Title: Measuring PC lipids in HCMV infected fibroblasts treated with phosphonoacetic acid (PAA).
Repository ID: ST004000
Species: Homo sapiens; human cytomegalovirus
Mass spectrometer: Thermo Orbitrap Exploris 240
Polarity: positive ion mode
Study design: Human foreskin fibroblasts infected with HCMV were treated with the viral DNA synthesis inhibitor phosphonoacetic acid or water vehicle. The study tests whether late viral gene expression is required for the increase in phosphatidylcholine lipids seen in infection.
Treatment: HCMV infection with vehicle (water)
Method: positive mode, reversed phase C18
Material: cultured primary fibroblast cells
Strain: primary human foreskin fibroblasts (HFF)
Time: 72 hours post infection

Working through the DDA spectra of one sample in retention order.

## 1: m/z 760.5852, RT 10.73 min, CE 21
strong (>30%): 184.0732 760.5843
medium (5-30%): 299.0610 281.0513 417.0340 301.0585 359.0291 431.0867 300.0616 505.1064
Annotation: C42H83NO8P+; most likely C42H82NO8P as [M+H]+. No structure assigned. (p = 0.95).
Fragment ions: 760.5843 = C42H83NO8P+ (precursor) | 184.0732 = C5H15NO4P+

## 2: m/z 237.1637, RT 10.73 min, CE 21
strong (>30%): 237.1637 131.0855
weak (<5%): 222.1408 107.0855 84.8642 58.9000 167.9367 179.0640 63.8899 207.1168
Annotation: The ion is C18H21+. (p = 0.99).
Fragment ions: 237.1637 = C18H21+ (precursor) | 131.0855 = C10H11+ (C8H10 lost) | 107.0855 = C8H11+ (C10H10 lost)

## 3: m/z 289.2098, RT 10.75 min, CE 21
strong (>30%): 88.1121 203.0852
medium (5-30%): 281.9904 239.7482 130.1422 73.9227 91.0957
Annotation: No confident match or formula.

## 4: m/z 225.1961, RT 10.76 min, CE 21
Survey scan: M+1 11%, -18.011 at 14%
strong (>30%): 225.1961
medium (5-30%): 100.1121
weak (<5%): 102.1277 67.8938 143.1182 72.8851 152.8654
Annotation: Dicyclohexylurea, O=C(NC1CCCCC1)NC1CCCCC1; C13H24N2O, [M+H]+. No standard was run. (p = 0.91).
Fragment ions: 225.1961 = C13H25N2O+ (precursor) | 143.1182 = C7H15N2O+ (*NC(=O)NC1CCCCC1) | 102.1277 = C6H16N+ (C7H9NO lost) | 100.1121 = C6H14N+ (*NC1CCCCC1)
Chance of each structure for C13H24N2O [M+H]+: Dicyclohexylurea, O=C(NC1CCCCC1)NC1CCCCC1: 91% | none of these: 9%

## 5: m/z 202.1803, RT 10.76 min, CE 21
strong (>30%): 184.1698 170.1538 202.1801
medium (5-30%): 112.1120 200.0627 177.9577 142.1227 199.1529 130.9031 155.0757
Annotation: C11H24NO2+; most likely C11H23NO2 as [M+H]+. No structure assigned. (p = 0.96).
Fragment ions: 202.1801 = C11H24NO2+ (precursor) | 184.1698 = C11H22NO+ (H2O lost) | 170.1538 = C10H20NO+ (CH4O lost) | 142.1227 = C8H16NO+ (C3H8O lost) | 112.1120 = C7H14N+ (C4H10O2 lost)
Chance of each structure for C11H23NO2 [M+H]+: 11-aminoundecanoicacid, NCCCCCCCCCCC(=O)O: 11% | none of these: 89%

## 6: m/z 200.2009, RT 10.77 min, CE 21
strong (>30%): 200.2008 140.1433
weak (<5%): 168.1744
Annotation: C12H26NO+; most likely C12H25NO as [M+H]+. No structure assigned. (p = 0.76).
Fragment ions: 200.2008 = C12H26NO+ (precursor) | 140.1433 = C9H18N+ (C3H8O lost)

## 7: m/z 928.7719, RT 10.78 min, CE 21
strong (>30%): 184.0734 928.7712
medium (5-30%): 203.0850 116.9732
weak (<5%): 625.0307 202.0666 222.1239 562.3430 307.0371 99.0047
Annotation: Level 3: PC 46:1 | C54H106NO8P | [M+H]+. Only the total of carbons and double bonds is known.
Fragment ions: 928.7712 = C54H107NO8P+ (precursor) | 203.0850 = C16H11+ | 184.0734 = C5H15NO4P+ | 116.9732 = C3H2O3P+

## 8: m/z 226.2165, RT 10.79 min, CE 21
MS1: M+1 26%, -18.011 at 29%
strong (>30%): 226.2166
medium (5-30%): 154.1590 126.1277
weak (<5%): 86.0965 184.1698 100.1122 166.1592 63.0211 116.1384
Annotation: Best ion formula, uncertain: C14H28NO+. (p = 0.84).
Fragment ions: 226.2166 = C14H28NO+ (precursor) | 184.1698 = C11H22NO+ (C3H6 lost) | 166.1592 = C11H20N+ (C3H8O lost) | 154.1590 = C10H20N+ (C4H8O lost) | 126.1277 = C8H16N+ (C6H12O lost) | 100.1122 = C6H14N+ (C8H14O lost) | 86.0965 = C5H12N+ (C9H16O lost)

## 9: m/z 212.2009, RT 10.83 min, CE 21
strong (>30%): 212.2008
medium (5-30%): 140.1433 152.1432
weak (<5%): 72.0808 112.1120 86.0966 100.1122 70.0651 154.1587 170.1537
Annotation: The ion is C13H26NO+. (p = 0.99).
Fragment ions: 212.2008 = C13H26NO+ (precursor) | 170.1537 = C10H20NO+ (C3H6 lost) | 154.1587 = C10H20N+ (C3H6O lost) | 152.1432 = C10H18N+ (C3H8O lost) | 140.1433 = C9H18N+ (C4H8O lost) | 112.1120 = C7H14N+ (C6H12O lost) | 100.1122 = C6H14N+ (C7H12O lost) | 86.0966 = C5H12N+ (C8H14O lost) | 72.0808 = C4H10N+ (C9H16O lost) | 70.0651 = C4H8N+ (C9H18O lost)

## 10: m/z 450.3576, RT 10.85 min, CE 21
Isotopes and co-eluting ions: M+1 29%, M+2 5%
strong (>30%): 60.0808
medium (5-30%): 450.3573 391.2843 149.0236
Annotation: The ion is C27H48NO4+. (p = 0.97).
Fragment ions: 450.3573 = C27H48NO4+ (precursor) | 391.2843 = C24H39O4+ (C3H9N lost) | 149.0236 = C8H5O3+ | 60.0808 = C3H10N+

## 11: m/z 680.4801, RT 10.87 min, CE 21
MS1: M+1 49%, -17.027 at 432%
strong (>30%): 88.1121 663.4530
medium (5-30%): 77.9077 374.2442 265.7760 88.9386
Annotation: The ion is C42H67NO4P+. This ion alone may not settle the call. (p = 0.93).
Fragment ions: 663.4530 = C42H64O4P+ (NH3 lost)

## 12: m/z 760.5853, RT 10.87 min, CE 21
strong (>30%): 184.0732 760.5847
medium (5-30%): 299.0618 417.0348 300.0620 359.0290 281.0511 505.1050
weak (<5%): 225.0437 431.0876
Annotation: C42H83NO8P+; most likely C42H82NO8P as [M+H]+. No structure assigned. (p = 0.94).
Fragment ions: 760.5847 = C42H83NO8P+ (precursor) | 184.0732 = C5H15NO4P+

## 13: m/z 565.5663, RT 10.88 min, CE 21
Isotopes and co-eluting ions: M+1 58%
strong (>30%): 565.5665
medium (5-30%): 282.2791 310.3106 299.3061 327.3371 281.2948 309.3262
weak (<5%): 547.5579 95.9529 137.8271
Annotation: The ion is C36H73N2O2+. (p = 1.00).
Fragment ions: 565.5665 = C36H73N2O2+ (precursor) | 327.3371 = C20H43N2O+ | 310.3106 = C20H40NO+ | 309.3262 = C20H41N2+ | 299.3061 = C18H39N2O+ | 282.2791 = C18H36NO+ | 281.2948 = C18H37N2+

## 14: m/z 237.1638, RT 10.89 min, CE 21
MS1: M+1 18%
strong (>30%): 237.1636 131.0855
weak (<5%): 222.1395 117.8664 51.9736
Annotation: The ion is C18H21+. (p = 0.93).
Fragment ions: 237.1636 = C18H21+ (precursor) | 222.1395 = C17H18+• | 131.0855 = C10H11+ (C8H10 lost)

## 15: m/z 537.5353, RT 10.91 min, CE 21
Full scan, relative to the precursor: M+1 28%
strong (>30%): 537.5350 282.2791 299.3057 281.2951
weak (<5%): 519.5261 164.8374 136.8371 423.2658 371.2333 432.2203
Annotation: C34H69N2O2+; most likely C34H68N2O2 as [M+H]+. No structure assigned. (p = 0.96).
Fragment ions: 537.5350 = C34H69N2O2+ (precursor) | 519.5261 = C34H67N2O+ (H2O lost) | 299.3057 = C18H39N2O+ | 282.2791 = C18H36NO+ | 281.2951 = C18H37N2+
Chance of each structure for C34H68N2O2 [M+H]+: N-[2-(hexadecanoylamino)ethyl]hexadecanamide, CCCCCCCCCCCCCCCC(=O)NCCNC(=O)CCCCCCCCCCCCCCC: 57% | none of these: 43%

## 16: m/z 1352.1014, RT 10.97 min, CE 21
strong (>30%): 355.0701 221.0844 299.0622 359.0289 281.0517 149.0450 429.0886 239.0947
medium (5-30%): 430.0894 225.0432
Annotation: Unknown.

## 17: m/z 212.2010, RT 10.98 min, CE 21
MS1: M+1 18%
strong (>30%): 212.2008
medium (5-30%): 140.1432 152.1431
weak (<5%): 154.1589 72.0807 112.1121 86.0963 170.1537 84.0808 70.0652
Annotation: The ion is C13H26NO+. (p = 0.99).
Fragment ions: 212.2008 = C13H26NO+ (precursor) | 170.1537 = C10H20NO+ (C3H6 lost) | 154.1589 = C10H20N+ (C3H6O lost) | 152.1431 = C10H18N+ (C3H8O lost) | 140.1432 = C9H18N+ (C4H8O lost) | 112.1121 = C7H14N+ (C6H12O lost) | 86.0963 = C5H12N+ (C8H14O lost) | 84.0808 = C5H10N+ (C8H16O lost) | 72.0807 = C4H10N+ (C9H16O lost) | 70.0652 = C4H8N+ (C9H18O lost)

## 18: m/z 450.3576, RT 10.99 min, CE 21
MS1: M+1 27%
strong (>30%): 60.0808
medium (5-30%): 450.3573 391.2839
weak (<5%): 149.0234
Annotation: The ion is C27H48NO4+. (p = 0.97).
Fragment ions: 450.3573 = C27H48NO4+ (precursor) | 391.2839 = C24H39O4+ (C3H9N lost) | 60.0808 = C3H10N+

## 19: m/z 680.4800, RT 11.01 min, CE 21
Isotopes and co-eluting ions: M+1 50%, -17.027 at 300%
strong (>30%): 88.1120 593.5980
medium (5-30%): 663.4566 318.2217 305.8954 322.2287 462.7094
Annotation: The ion is C42H67NO4P+. This ion alone may not settle the call. (p = 0.93).
Fragment ions: 318.2217 = C23H28N+

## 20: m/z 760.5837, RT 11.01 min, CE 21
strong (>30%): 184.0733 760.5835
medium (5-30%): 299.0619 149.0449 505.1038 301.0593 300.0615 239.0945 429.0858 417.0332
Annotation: C42H83NO8P+; most likely C42H82NO8P as [M+H]+. No structure assigned. (p = 0.92).
Fragment ions: 760.5835 = C42H83NO8P+ (precursor) | 184.0733 = C5H15NO4P+ | 149.0449 = C5H9O5+
